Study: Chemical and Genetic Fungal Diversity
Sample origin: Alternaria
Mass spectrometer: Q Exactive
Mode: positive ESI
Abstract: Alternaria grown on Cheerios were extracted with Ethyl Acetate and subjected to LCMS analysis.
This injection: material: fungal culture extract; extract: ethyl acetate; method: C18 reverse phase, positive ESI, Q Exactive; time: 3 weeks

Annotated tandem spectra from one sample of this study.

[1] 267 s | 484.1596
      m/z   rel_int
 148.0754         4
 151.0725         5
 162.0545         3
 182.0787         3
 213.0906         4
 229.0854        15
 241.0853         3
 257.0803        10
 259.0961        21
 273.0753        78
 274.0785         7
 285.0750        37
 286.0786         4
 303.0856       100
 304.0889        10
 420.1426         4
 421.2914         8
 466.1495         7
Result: The ion is C25H26NO9+. (p = 0.99).
Assigned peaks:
- 229.0854: C14H13O3+
- 257.0803: C15H13O4+
- 259.0961: C15H15O4+
- 273.0753: C15H13O5+
- 285.0750: C16H13O5+
- 303.0856: C16H15O6+
- 466.1495: C25H24NO8+ (H2O lost)

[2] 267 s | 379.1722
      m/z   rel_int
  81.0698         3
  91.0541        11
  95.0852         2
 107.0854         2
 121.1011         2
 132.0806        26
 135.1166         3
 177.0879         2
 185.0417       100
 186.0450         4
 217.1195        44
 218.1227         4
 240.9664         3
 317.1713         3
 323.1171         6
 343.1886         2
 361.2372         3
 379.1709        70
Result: Likely formula C18H28O7 ([M+Na]+, ion C18H28NaO7+). (p = 0.96).
Assigned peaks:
- 91.0541: C7H7+
- 185.0417: C6H10NaO5+
- 217.1195: C12H18NaO2+
- 379.1709: C18H28NaO7+ (precursor)
Candidates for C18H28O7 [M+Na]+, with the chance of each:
- C=CC1(C)CCCC(C)=C1CC(=O)OC1OC(CO)C(O)C(O)C1O 0.10
- other 0.90

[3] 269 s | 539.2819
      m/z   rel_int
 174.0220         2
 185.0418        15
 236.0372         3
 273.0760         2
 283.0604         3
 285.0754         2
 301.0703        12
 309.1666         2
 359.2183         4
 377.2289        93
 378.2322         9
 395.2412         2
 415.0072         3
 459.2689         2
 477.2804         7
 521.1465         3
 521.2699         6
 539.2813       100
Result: Likely formula C26H44O10 ([M+Na]+, ion C26H44NaO10+). (p = 0.98).
Assigned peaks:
- 185.0418: C6H10NaO5+
- 359.2183: C20H32NaO4+
- 377.2289: C20H34NaO5+
- 477.2804: C25H42NaO7+ (CH2O3 lost)
- 521.2699: C26H42NaO9+ (H2O lost)
- 539.2813: C26H44NaO10+ (precursor)
Candidates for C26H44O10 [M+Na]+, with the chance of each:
- CC(O)(CC(=O)O)CC(=O)OCC1=CC(O)C2(C)CCC(C(C)(C)O)C2CC(O)C(C)(O)C(O)CC1 (in silico) 0.11
- other 0.89

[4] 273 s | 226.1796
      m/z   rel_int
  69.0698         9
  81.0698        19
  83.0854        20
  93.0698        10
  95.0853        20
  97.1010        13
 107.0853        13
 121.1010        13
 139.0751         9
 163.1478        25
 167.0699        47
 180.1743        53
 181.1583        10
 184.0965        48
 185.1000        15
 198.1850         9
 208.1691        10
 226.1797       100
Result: The ion is C13H24NO2+. (p = 1.00).
Assigned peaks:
- 69.0698: C5H9+
- 81.0698: C6H9+
- 83.0854: C6H11+
- 93.0698: C7H9+
- 95.0853: C7H11+
- 97.1010: C7H13+
- 107.0853: C8H11+
- 139.0751: C8H11O2+ (C5H13N lost)
- 163.1478: C12H19+ (CH5NO2 lost)
- 180.1743: C12H22N+ (CH2O2 lost)
- 181.1583: C12H21O+ (CH3NO lost)
- 198.1850: C12H24NO+ (CO lost)
- 208.1691: C13H22NO+ (H2O lost)
- 226.1797: C13H24NO2+ (precursor)

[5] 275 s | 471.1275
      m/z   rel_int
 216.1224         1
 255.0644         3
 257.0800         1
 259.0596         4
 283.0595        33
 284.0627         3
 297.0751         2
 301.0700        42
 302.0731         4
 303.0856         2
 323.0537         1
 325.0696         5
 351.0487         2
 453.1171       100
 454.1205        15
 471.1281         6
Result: Ion formula probably C24H23O10+. (p = 0.79).
Assigned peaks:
- 283.0595: C16H11O5+
- 301.0700: C16H13O6+
- 325.0696: C18H13O6+
- 453.1171: C24H21O9+ (H2O lost)
- 471.1281: C24H23O10+ (precursor)

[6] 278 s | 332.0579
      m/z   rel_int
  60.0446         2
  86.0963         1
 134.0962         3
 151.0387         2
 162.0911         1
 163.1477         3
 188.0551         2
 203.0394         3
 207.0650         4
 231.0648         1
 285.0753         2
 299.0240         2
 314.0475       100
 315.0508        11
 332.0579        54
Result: C16H14NO5S+ fits the precursor and fragments; [M+H]+ of C16H13NO5S. Structure not assigned.
Assigned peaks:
- 207.0650: C11H11O4+
- 314.0475: C16H12NO4S+ (H2O lost)
- 332.0579: C16H14NO5S+ (precursor)

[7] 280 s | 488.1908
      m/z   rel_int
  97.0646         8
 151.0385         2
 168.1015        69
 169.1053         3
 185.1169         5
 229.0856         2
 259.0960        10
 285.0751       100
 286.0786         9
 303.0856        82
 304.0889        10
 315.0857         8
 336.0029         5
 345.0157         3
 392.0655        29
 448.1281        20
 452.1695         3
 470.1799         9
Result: Ion formula probably C25H30NO9+. (p = 0.81).
Assigned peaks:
- 97.0646: C6H9O+
- 168.1015: C9H14NO2+
- 185.1169: C10H17O3+
- 259.0960: C15H15O4+
- 285.0751: C16H13O5+
- 303.0856: C16H15O6+
- 315.0857: C17H15O6+
- 470.1799: C25H28NO8+ (H2O lost)

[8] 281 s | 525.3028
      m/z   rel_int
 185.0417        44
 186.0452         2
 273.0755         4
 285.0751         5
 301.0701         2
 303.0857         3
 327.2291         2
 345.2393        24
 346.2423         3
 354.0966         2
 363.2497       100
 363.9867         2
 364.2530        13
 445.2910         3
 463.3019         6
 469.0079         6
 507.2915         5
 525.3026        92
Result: Likely formula C26H46O9 ([M+Na]+, ion C26H46NaO9+). Class: Prenol lipids. (p = 0.97).
Assigned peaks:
- 185.0417: C6H10NaO5+
- 345.2393: C20H34NaO3+
- 363.2497: C20H36NaO4+
- 463.3019: C25H44NaO6+ (CH2O3 lost)
- 507.2915: C26H44NaO8+ (H2O lost)
- 525.3026: C26H46NaO9+ (precursor)

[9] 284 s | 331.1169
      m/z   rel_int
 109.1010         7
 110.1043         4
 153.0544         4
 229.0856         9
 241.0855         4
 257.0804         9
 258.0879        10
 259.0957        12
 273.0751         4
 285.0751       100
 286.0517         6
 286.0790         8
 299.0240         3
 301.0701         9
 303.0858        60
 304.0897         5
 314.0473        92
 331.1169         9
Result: Likely formula C18H18O6 ([M+H]+, ion C18H19O6+). (p = 0.97).
Assigned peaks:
- 109.1010: C8H13+
- 229.0856: C14H13O3+
- 257.0804: C15H13O4+ (C3H6O2 lost)
- 259.0957: C15H15O4+ (C3H4O2 lost)
- 285.0751: C16H13O5+ (C2H6O lost)
- 301.0701: C16H13O6+ (C2H6 lost)
- 303.0858: C16H15O6+ (C2H4 lost)
- 331.1169: C18H19O6+ (precursor)

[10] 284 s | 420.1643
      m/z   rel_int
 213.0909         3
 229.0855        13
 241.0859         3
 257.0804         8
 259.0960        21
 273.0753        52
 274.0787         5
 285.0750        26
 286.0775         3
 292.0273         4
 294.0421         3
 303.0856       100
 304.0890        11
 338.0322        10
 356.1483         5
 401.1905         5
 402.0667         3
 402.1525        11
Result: The ion is C21H26NO8+. (p = 1.00).
Assigned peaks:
- 229.0855: C14H13O3+
- 257.0804: C15H13O4+
- 259.0960: C15H15O4+
- 273.0753: C15H13O5+
- 285.0750: C16H13O5+
- 303.0856: C16H15O6+
- 356.1483: C20H22NO5+ (CH2O2 + H2O lost)

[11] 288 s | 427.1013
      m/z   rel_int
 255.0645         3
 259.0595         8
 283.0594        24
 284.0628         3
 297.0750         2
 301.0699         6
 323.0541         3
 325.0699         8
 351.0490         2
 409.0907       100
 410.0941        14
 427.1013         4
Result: The ion is C22H19O9+. (p = 0.99).
Assigned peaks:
- 259.0595: C14H11O5+
- 283.0594: C16H11O5+
- 301.0699: C16H13O6+
- 325.0699: C18H13O6+
- 409.0907: C22H17O8+ (H2O lost)
- 427.1013: C22H19O9+ (precursor)

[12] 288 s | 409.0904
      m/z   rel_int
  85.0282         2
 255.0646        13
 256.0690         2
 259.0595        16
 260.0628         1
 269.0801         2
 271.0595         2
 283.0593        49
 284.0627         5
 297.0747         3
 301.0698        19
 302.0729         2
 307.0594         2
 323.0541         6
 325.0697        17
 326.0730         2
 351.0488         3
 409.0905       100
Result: The ion is C22H17O8+. This ion alone may not settle the call. (p = 0.90).
Assigned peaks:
- 255.0646: C15H11O4+
- 259.0595: C14H11O5+
- 269.0801: C16H13O4+
- 283.0593: C16H11O5+
- 297.0747: C17H13O5+
- 301.0698: C16H13O6+
- 307.0594: C18H11O5+
- 323.0541: C18H11O6+ (C4H6O2 lost)
- 325.0697: C18H13O6+ (C4H4O2 lost)
- 351.0488: C19H11O7+ (C3H6O lost)
- 409.0905: C22H17O8+ (precursor)

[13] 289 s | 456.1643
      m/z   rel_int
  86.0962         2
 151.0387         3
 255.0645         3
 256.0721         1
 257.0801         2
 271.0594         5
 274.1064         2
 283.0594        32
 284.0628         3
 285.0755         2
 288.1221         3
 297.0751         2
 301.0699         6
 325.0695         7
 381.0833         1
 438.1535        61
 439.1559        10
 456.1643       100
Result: Likely formula C24H25NO8 ([M+H]+, ion C24H26NO8+). (p = 0.73).
Assigned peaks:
- 151.0387: C8H7O3+
- 255.0645: C15H11O4+
- 271.0594: C15H11O5+
- 283.0594: C16H11O5+
- 288.1221: C16H18NO4+
- 301.0699: C16H13O6+
- 325.0695: C18H13O6+
- 438.1535: C24H24NO7+ (H2O lost)
- 456.1643: C24H26NO8+ (precursor)

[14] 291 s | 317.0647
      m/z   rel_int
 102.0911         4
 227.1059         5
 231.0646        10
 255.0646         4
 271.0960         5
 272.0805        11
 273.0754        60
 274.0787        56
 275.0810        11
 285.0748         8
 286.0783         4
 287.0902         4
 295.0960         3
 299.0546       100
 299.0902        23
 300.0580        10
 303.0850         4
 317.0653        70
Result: The ion is C16H13O7+. (p = 1.00).
Assigned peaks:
- 231.0646: C13H11O4+ (C3H2O3 lost)
- 273.0754: C15H13O5+ (CO2 lost)
- 299.0546: C16H11O6+ (H2O lost)
- 317.0653: C16H13O7+ (precursor)

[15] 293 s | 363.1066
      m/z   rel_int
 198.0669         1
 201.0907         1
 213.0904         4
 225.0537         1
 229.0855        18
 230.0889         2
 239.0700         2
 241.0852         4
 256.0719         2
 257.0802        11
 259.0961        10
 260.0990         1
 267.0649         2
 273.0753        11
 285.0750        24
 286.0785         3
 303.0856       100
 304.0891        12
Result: Likely formula C18H18O8 ([M+H]+, ion C18H19O8+). (p = 1.00).
Assigned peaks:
- 229.0855: C14H13O3+
- 241.0852: C15H13O3+
- 257.0802: C15H13O4+
- 259.0961: C15H15O4+
- 273.0753: C15H13O5+ (C3H6O3 lost)
- 285.0750: C16H13O5+ (C2H6O3 lost)
- 303.0856: C16H15O6+ (C2H4O2 lost)
Candidates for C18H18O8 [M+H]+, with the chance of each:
- COc1cc(O)c(Oc2cc(C)cc(O)c2C(=O)O)c(COC(C)=O)c1 (in silico) 0.09
- COc1cc(O)c(Oc2cc(C)cc(OC(C)=O)c2C(=O)O)c(CO)c1 (in silico) 0.05
- other 0.86

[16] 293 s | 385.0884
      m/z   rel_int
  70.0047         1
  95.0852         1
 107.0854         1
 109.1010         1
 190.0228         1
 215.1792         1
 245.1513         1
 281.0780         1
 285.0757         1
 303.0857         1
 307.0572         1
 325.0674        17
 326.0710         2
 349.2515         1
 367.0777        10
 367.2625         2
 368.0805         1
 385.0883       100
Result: Likely formula C18H18O8 ([M+Na]+, ion C18H18NaO8+). (p = 1.00).
Assigned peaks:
- 95.0852: C7H11+
- 107.0854: C8H11+
- 109.1010: C8H13+
- 281.0780: C15H14NaO4+
- 285.0757: C16H13O5+
- 303.0857: C16H15O6+ (C2H3NaO2 lost)
- 307.0572: C16H12NaO5+ (C2H6O3 lost)
- 325.0674: C16H14NaO6+ (C2H4O2 lost)
- 367.0777: C18H16NaO7+ (H2O lost)
- 385.0883: C18H18NaO8+ (precursor)
Candidates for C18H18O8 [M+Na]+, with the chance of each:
- COc1cc(O)c(Oc2cc(C)cc(O)c2C(=O)O)c(COC(C)=O)c1 (in silico) 0.11
- other 0.89

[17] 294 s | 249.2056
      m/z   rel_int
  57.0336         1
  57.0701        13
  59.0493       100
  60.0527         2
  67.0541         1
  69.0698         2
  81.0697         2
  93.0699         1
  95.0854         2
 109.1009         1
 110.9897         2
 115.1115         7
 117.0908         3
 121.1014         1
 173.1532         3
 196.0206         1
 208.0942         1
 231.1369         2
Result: Likely formula C13H28O4 ([M+H]+, ion C13H29O4+). (p = 0.99).
Assigned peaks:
- 57.0701: C4H9+
- 59.0493: C3H7O+
- 115.1115: C7H15O+
Candidates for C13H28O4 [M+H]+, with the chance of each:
- Tri(propylene glycol) butyl ether, CCCCOCC(C)OCC(C)OCC(C)O 0.11
- 2-[2-(2-butoxypropoxy)propoxy]propan-1-ol, CCCCOC(C)COC(C)COC(C)CO 0.04
- 3-[3-(3-butoxypropoxy)propoxy]propan-1-ol, CCCCOCCCOCCCOCCCO 0.03
- other 0.82

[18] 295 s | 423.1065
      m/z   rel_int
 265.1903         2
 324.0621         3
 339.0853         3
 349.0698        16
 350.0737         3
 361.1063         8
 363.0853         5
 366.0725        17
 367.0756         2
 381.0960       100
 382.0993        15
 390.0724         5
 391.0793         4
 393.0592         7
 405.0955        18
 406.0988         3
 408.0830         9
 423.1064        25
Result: The ion is C23H19O8+. (p = 0.99).
Assigned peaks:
- 349.0698: C20H13O6+ (C3H6O2 lost)
- 361.1063: C22H17O5+ (CH2O3 lost)
- 363.0853: C21H15O6+ (C2H4O2 lost)
- 366.0725: C20H14O7+•
- 381.0960: C21H17O7+ (C2H2O lost)
- 391.0793: C22H15O7+ (CH4O lost)
- 393.0592: C21H13O8+ (C2H6 lost)
- 405.0955: C23H17O7+ (H2O lost)
- 423.1064: C23H19O8+ (precursor)

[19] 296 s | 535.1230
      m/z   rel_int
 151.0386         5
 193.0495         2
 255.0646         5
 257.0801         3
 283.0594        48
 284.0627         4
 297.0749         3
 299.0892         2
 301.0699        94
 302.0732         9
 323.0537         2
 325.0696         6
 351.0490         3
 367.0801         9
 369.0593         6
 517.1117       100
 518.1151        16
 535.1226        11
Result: The ion is C28H23O11+. (p = 0.94).
Assigned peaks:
- 151.0386: C8H7O3+
- 255.0646: C15H11O4+
- 283.0594: C16H11O5+
- 301.0699: C16H13O6+
- 325.0696: C18H13O6+
- 367.0801: C20H15O7+
- 369.0593: C19H13O8+
- 517.1117: C28H21O10+ (H2O lost)
- 535.1226: C28H23O11+ (precursor)

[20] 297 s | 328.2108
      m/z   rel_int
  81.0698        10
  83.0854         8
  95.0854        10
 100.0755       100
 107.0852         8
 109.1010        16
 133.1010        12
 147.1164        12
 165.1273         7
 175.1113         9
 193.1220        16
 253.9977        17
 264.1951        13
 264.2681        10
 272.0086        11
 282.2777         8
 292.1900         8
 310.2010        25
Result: The ion is C17H30NO5+. (p = 0.98).
Assigned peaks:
- 81.0698: C6H9+
- 83.0854: C6H11+
- 95.0854: C7H11+
- 100.0755: C5H10NO+
- 107.0852: C8H11+
- 109.1010: C8H13+
- 133.1010: C10H13+
- 147.1164: C11H15+
- 165.1273: C11H17O+
- 175.1113: C12H15O+
- 193.1220: C12H17O2+
- 264.1951: C16H26NO2+ (CH2O2 + H2O lost)
- 292.1900: C17H26NO3+ (2 H2O lost)
- 310.2010: C17H28NO4+ (H2O lost)

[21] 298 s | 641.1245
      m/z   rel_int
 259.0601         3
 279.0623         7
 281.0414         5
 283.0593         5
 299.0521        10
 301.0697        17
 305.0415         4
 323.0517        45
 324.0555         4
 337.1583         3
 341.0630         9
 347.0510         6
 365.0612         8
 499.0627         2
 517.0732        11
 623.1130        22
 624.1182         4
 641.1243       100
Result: The ion is C32H26NaO13+. This ion alone may not settle the call. (p = 0.93).
Assigned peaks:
- 259.0601: C14H11O5+
- 279.0623: C15H12NaO4+
- 281.0414: C14H10NaO5+
- 283.0593: C16H11O5+
- 299.0521: C14H12NaO6+
- 301.0697: C16H13O6+
- 305.0415: C16H10NaO5+
- 323.0517: C16H12NaO6+
- 337.1583: C25H21O+
- 341.0630: C16H14NaO7+
- 347.0510: C18H12NaO6+
- 499.0627: C25H16NaO10+
- 517.0732: C25H18NaO11+
- 623.1130: C32H24NaO12+ (H2O lost)
- 641.1243: C32H26NaO13+ (precursor)

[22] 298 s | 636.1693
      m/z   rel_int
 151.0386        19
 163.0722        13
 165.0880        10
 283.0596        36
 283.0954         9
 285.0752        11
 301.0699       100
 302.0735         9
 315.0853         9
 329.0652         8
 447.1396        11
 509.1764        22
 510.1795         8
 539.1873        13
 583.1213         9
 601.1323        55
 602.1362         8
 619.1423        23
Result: The ion is C32H30NO13+. (p = 0.95).
Assigned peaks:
- 151.0386: C8H7O3+
- 283.0596: C16H11O5+
- 283.0954: C17H15O4+
- 285.0752: C16H13O5+
- 301.0699: C16H13O6+
- 315.0853: C17H15O6+
- 329.0652: C17H13O7+
- 583.1213: C32H23O11+ (2 H2O + NH3 lost)
- 601.1323: C32H25O12+ (H2O + NH3 lost)
- 619.1423: C32H27O13+ (NH3 lost)

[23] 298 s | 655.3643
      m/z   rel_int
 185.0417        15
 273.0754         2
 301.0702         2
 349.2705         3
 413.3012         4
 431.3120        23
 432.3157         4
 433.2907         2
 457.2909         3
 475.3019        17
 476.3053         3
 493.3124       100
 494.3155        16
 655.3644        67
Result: Likely formula C32H56O12 ([M+Na]+, ion C32H56NaO12+). (p = 0.94).
Assigned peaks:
- 185.0417: C6H10NaO5+
- 431.3120: C25H44NaO4+
- 475.3019: C26H44NaO6+
- 493.3124: C26H46NaO7+
- 655.3644: C32H56NaO12+ (precursor)

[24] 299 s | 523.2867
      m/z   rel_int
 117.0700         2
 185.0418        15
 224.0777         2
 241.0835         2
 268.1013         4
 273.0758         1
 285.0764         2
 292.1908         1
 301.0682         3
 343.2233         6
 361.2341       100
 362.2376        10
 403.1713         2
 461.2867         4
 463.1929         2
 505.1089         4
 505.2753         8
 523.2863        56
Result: Likely formula C26H44O9 ([M+Na]+, ion C26H44NaO9+). (p = 0.97).
Assigned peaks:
- 185.0418: C6H10NaO5+
- 343.2233: C20H32NaO3+
- 361.2341: C20H34NaO4+
- 505.2753: C26H42NaO8+ (H2O lost)
- 523.2863: C26H44NaO9+ (precursor)
Candidates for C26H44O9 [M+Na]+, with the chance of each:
- CC(O)(CC(=O)O)CC(=O)OCC1=CC(O)C2(C)CCC(C(C)(C)O)C2CCC(C)(O)C(O)CC1 (in silico) 0.11
- other 0.89

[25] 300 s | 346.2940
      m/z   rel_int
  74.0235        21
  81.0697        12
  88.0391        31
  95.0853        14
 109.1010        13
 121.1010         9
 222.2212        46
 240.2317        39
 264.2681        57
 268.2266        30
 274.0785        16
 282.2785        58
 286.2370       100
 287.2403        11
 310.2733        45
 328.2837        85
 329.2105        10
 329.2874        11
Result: Likely formula C19H39NO4 ([M+H]+, ion C19H40NO4+). (p = 0.86).
Assigned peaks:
- 74.0235: C2H4NO2+
- 81.0697: C6H9+
- 88.0391: C3H6NO2+
- 95.0853: C7H11+
- 109.1010: C8H13+
- 240.2317: C15H30NO+
- 264.2681: C18H34N+ (CH6O4 lost)
- 268.2266: C16H30NO2+ (C3H10O2 lost)
- 282.2785: C18H36NO+ (CH2O2 + H2O lost)
- 286.2370: C16H32NO3+ (C3H8O lost)
- 310.2733: C19H36NO2+ (2 H2O lost)
- 328.2837: C19H38NO3+ (H2O lost)

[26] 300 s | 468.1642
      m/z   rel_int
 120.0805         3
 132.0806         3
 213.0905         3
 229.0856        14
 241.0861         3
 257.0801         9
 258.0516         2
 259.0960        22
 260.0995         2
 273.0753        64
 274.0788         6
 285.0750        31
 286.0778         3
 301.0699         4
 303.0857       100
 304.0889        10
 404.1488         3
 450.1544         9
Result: The ion is C25H26NO8+. (p = 0.99).
Assigned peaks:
- 229.0856: C14H13O3+
- 257.0801: C15H13O4+
- 259.0960: C15H15O4+
- 273.0753: C15H13O5+
- 285.0750: C16H13O5+
- 303.0857: C16H15O6+
- 450.1544: C25H24NO7+ (H2O lost)

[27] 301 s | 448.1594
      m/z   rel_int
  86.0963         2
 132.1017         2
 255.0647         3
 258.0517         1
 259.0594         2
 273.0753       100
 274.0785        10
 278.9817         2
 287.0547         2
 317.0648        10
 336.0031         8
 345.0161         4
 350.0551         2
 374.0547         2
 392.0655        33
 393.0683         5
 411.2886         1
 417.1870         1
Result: The ion is C22H26NO9+. (p = 0.96).
Assigned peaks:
- 273.0753: C15H13O5+
- 317.0648: C16H13O7+

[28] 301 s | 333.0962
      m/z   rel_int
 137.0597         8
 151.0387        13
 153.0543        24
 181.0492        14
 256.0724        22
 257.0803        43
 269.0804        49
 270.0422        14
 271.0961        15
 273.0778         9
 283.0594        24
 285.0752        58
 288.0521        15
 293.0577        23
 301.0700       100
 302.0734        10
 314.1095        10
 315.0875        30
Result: Likely formula C17H16O7 ([M+H]+, ion C17H17O7+). (p = 1.00).
Assigned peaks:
- 137.0597: C8H9O2+
- 151.0387: C8H7O3+
- 153.0543: C8H9O3+
- 181.0492: C9H9O4+
- 256.0724: C15H12O4+•
- 257.0803: C15H13O4+ (C2H4O3 lost)
- 269.0804: C16H13O4+ (CH2O2 + H2O lost)
- 271.0961: C16H15O4+ (CH2O3 lost)
- 283.0594: C16H11O5+ (CH6O2 lost)
- 285.0752: C16H13O5+ (CH4O2 lost)
- 301.0700: C16H13O6+ (CH4O lost)

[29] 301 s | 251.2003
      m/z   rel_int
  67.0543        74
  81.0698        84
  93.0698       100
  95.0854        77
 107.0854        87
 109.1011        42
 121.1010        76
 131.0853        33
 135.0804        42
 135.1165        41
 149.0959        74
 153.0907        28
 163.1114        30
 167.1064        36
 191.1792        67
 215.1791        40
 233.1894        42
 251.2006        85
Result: Likely formula C16H26O2 ([M+H]+, ion C16H27O2+). (p = 0.70).
Assigned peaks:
- 67.0543: C5H7+
- 81.0698: C6H9+
- 93.0698: C7H9+
- 95.0854: C7H11+
- 107.0854: C8H11+
- 109.1011: C8H13+
- 131.0853: C10H11+
- 135.0804: C9H11O+
- 135.1165: C10H15+
- 149.0959: C10H13O+
- 153.0907: C9H13O2+ (C7H14 lost)
- 163.1114: C11H15O+ (C5H12O lost)
- 167.1064: C10H15O2+ (C6H12 lost)
- 191.1792: C14H23+ (C2H4O2 lost)
- 215.1791: C16H23+ (2 H2O lost)
- 233.1894: C16H25O+ (H2O lost)
- 251.2006: C16H27O2+ (precursor)
